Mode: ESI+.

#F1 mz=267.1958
strong (>30%): 79.054 [C6H7+] 81.070 [C6H9+] 93.070 [C7H9+] 95.086 [C7H11+] 111.081 [C7H11O+] 119.086 [C9H11+] 121.101 [C9H13+] 123.081 [C8H11O+] 133.101 [C10H13+] 135.117 [C10H15+] 139.075 145.101 [C11H13+] 147.117 [C11H15+] 159.117 161.133 [C12H17+] 163.112 [C11H15O+] 213.164 [C16H21+ (loss of 3 H2O)] 231.175 [C16H23O+ (loss of 2 H2O)] 249.185 [C16H25O2+ (loss of H2O)] 267.194 [C16H27O3+ precursor]
medium (5-30%): 83.086 [C6H11+] 91.054 [C7H7+] 97.065 [C6H9O+] 105.070 [C8H9+] 107.049 107.086 [C8H11+] 109.101 [C8H13+] 113.096 117.070 [C9H9+] 125.097 [C8H13O+] 137.096 [C9H13O+] 143.086 157.101 165.128 [C11H17O+] 171.117 [C13H15+ (loss of C3H12O3)] 179.143
What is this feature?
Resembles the [M+H-H2O]+ spectrum of FA 18:2;O3 (m/z 311.2217); the precursor differs by -C2H4O. Ion formula C16H27O3+. The formula is firmer than the structure. Retention time: 3.9 min.

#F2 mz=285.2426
strong (>30%): 81.070 [C6H9+] 83.086 [C6H11+] 95.086 [C7H11+] 97.101 [C7H13+] 109.101 [C8H13+] 111.117 [C8H15+] 285.242 [C17H33O3+ precursor]
medium (5-30%): 85.101 [C6H13+] 93.070 [C7H9+] 97.065 [C6H9O+] 105.070 [C8H9+] 107.085 [C8H11+] 119.085 [C9H11+] 121.101 [C9H13+] 123.117 [C9H15+] 125.132 [C9H17+] 133.101 [C10H13+] 135.117 [C10H15+] 137.096 [C9H13O+] 137.132 [C10H17+] 139.112 [C9H15O+] 147.117 [C11H15+] 149.133 [C11H17+] 151.112 [C10H15O+] 151.149 153.127 [C10H17O+] 161.133 165.128 167.143 [C11H19O+] 175.148 179.143 193.159 207.211 [C15H27+ (loss of C2H6O3)] 231.211 [C17H27+ (loss of 3 H2O)] 249.221 [C17H29O+ (loss of 2 H2O)] 267.232 [C17H31O2+ (loss of H2O)]
Which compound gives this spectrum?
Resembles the [M+H]+ spectrum of 16-hydroxypalmitic acid (O=C(O)CCCCCCCCCCCCCCCO, m/z 273.2424); the precursor differs by +C. Likely C17H32O3, observed as [M+H]+. The scaffold is a hypothesis. Retention time: 4.6 min.

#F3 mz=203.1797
strong (>30%): 133.101 [C10H13+ (loss of C5H10)] 147.117 [C11H15+ (loss of C4H8)] 203.180 [C15H23+ precursor]
medium (5-30%): 84.960 91.055 [C7H7+] 93.070 [C7H9+] 95.086 [C7H11+] 105.070 [C8H9+ (loss of C7H14)] 107.085 [C8H11+ (loss of C7H12)] 109.101 [C8H13+ (loss of C7H10)] 119.086 [C9H11+ (loss of C6H12)] 121.101 [C9H13+ (loss of C6H10)] 161.133 [C12H17+ (loss of C3H6)] 162.007 189.124
What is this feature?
Ion formula C15H23+; adduct and structure open. (p = 1.00). Retention time: 3.9 min.

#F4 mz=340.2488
strong (>30%): 90.055 [C3H8NO2+]
medium (5-30%): 79.055 [C6H7+] 81.070 [C6H9+] 91.054 [C7H7+] 93.070 [C7H9+] 95.086 [C7H11+] 107.086 [C8H11+] 109.101 [C8H13+] 119.086 [C9H11+] 121.101 [C9H13+] 123.117 [C9H15+] 131.086 [C10H11+] 133.101 [C10H13+] 135.117 [C10H15+] 145.101 [C11H13+] 147.117 [C11H15+] 149.133 [C11H17+] 159.117 [C12H15+] 173.133 [C13H17+] 177.128 [C12H17O+] 215.180 [C16H23+] 233.190 [C16H25O+] 322.239 [C19H32NO3+ (loss of H2O)]
weak (<5%): 86.097 [C5H12N+] 120.081 [C8H10N+] 137.096 [C9H13O+] 161.133 [C12H17+] 266.176 [C15H24NO3+ (loss of C4H10O)] 276.233 [C18H30NO+ (loss of CH2O2 + H2O)]
What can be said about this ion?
Likely formula C19H33NO4 ([M+H]+, ion C19H34NO4+). (p = 0.93). Retention time: 3.5 min.

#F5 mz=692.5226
strong (>30%): 539.495 553.511
medium (5-30%): 81.070 [C6H9+] 83.086 [C6H11+] 85.101 [C6H13+] 95.086 [C7H11+] 96.089 97.101 [C7H13+] 109.101 [C8H13+] 110.105 111.117 [C8H15+] 123.117 [C9H15+] 537.489 [C34H65O4+] 538.493 551.502 552.507
weak (<5%): 82.073 84.089 98.105 124.120 137.132 [C10H17+]
Identity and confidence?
Ion formula C37H75NO8P+; adduct and structure open. (p = 0.99). Retention time: 5.5 min.

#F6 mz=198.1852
strong (>30%): 198.185 [C12H24NO+ precursor]
medium (5-30%): 86.060 [C4H8NO+] 91.054 [C7H7+]
weak (<5%): 81.070 [C6H9+] 83.086 [C6H11+] 93.070 [C7H9+] 95.085 [C7H11+] 97.065 [C6H9O+] 97.101 [C7H13+] 100.076 [C5H10NO+ (loss of C7H14)] 107.086 [C8H11+ (loss of C4H13NO)] 111.080 [C7H11O+ (loss of C5H13N)] 114.091 [C6H12NO+ (loss of C6H12)] 115.964 121.101 [C9H13+ (loss of C3H11NO)] 125.096 [C8H13O+ (loss of C4H11N)] 132.061 135.117 [C10H15+ (loss of C2H9NO)] 156.175 [C10H22N+ (loss of C2H2O)] 163.148 [C12H19+ (loss of H2O + NH3)] 181.159 [C12H21O+ (loss of NH3)]
Which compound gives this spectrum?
Likely formula C12H23NO ([M+H]+, ion C12H24NO+). (p = 0.95). Retention time: 4.8 min.

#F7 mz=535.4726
strong (>30%): 81.070 [C6H9+] 95.086 [C7H11+] 299.258 [C18H35O3+] 535.473 [C34H63O4+ precursor]
medium (5-30%): 79.054 [C6H7+] 83.086 [C6H11+] 85.101 [C6H13+] 93.070 [C7H9+] 97.065 [C6H9O+] 97.101 [C7H13+] 107.086 [C8H11+] 109.101 [C8H13+] 111.117 [C8H15+] 121.101 [C9H13+] 123.117 [C9H15+] 135.117 [C10H15+] 137.132 [C10H17+] 149.133 [C11H17+] 151.148 [C11H19+] 163.148 [C12H19+] 219.211 [C16H27+] 353.269 [C21H37O4+]
weak (<5%): 125.133 [C9H17+]
Which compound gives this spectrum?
Ion formula C34H63O4+; adduct and structure open. (p = 0.99). Retention time: 5.6 min.

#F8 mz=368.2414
strong (>30%): 368.241 [C18H35NNaO5+ precursor]
medium (5-30%): 128.032 [C3H7NNaO3+] 350.231 [C18H33NNaO4+ (loss of H2O)]
weak (<5%): 86.097 [C5H12N+] 110.022 [C3H5NNaO2+] 134.045 [C4H8NO4+] 263.198 [C15H28NaO2+] 281.211 [C17H29O3+ (loss of CH6NNaO2)] 305.821 306.240 [C17H33NNaO2+ (loss of CH2O3)] 332.220
What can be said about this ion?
Likely formula C18H35NO5 ([M+Na]+, ion C18H35NNaO5+). (p = 0.99). Retention time: 4.1 min.

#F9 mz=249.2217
strong (>30%): 81.070 [C6H9+] 95.086 [C7H11+] 109.101 [C8H13+] 231.211 [C17H27+ (loss of H2O)] 249.222 [C17H29O+ precursor]
medium (5-30%): 79.055 [C6H7+] 83.086 [C6H11+] 93.070 [C7H9+] 105.070 [C8H9+] 107.086 [C8H11+] 119.086 [C9H11+] 121.101 [C9H13+] 123.117 [C9H15+] 133.101 [C10H13+] 135.117 [C10H15+] 137.132 [C10H17+] 140.118 147.117 [C11H15+] 149.133 [C11H17+] 151.148 [C11H19+ (loss of C6H10O)] 161.133 [C12H17+ (loss of C5H12O)] 175.149 [C13H19+ (loss of C4H10O)] 189.164 [C14H21+ (loss of C3H8O)]
What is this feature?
Ion formula C17H29O+; adduct and structure open. (p = 1.00). Retention time: 4.6 min.

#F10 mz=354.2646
strong (>30%): 90.055 [C3H8NO2+]
medium (5-30%): 81.070 [C6H9+] 93.070 [C7H9+] 95.086 [C7H11+] 106.050 [C3H8NO3+] 107.086 [C8H11+] 109.101 [C8H13+] 121.101 [C9H13+] 133.101 [C10H13+] 135.117 [C10H15+] 147.117 [C11H15+] 149.133 [C11H17+] 159.117 163.148 [C12H19+] 173.132 229.195 247.206 [C17H27O+] 336.253 354.263 [C20H36NO4+ precursor]
weak (<5%): 79.054 [C6H7+] 91.054 [C7H7+] 123.117 [C9H15+] 131.085 177.128 [C12H17O+] 290.248
Identity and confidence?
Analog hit: FA 17:2 amide of alanine | [M+H]+ | delta +15.9949 | +O. Formula C20H35NO4, [M+H]+. The scaffold is a hypothesis. Retention time: 3.8 min.

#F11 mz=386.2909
strong (>30%): 102.055 [C4H8NO2+] 120.066 [C4H10NO3+]
medium (5-30%): 109.101 [C8H13+] 368.280 [C21H38NO4+ (loss of H2O)]
weak (<5%): 161.133 350.269 [C21H36NO3+ (loss of 2 H2O)]
Which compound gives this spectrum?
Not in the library, but it fragments like FA 17:1 amide of threonine offset by +15.9949 = +O. Formula C21H39NO5, [M+H]+. Most simply an extra oxygen (hydroxylated or oxidized form), position undetermined. Treat the relationship as a lead only. Retention time: 4.6 min.

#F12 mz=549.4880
strong (>30%): 81.070 [C6H9+] 95.086 [C7H11+] 109.101 [C8H13+] 299.259 [C18H35O3+] 549.488 [C35H65O4+ precursor]
medium (5-30%): 79.055 [C6H7+] 83.086 [C6H11+] 85.101 [C6H13+] 93.070 [C7H9+] 97.065 [C6H9O+] 97.101 [C7H13+] 107.086 [C8H11+] 111.117 [C8H15+] 121.101 [C9H13+] 123.117 [C9H15+] 135.117 [C10H15+] 137.133 [C10H17+] 149.133 [C11H17+] 151.149 [C11H19+] 233.227 [C17H29+] 353.267
weak (<5%): 207.211 [C15H27+] 404.237
Which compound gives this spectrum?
Ion formula C35H65O4+; adduct and structure open. Class: Glycerolipids. (p = 1.00). Retention time: 5.9 min.

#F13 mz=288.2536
strong (>30%): 83.086 [C6H11+] 118.123 [C6H16NO+] 270.243 [C16H32NO2+ (loss of H2O)] 288.254 [C16H34NO3+ precursor]
medium (5-30%): 100.112 [C6H14N+] 144.102 [C7H14NO2+] 232.113
weak (<5%): 90.977
Which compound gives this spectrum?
Likely formula C16H33NO3 ([M+H]+, ion C16H34NO3+). Class: Fatty Acyls. (p = 0.99). Retention time: 4.4 min.

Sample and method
Source: Bacillus subtilis
Acquired on: Q Exactive
Preparation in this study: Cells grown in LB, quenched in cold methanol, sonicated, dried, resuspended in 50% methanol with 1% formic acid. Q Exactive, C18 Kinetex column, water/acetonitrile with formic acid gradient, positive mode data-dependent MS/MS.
Study: Bacillus-Fungus interaction IV
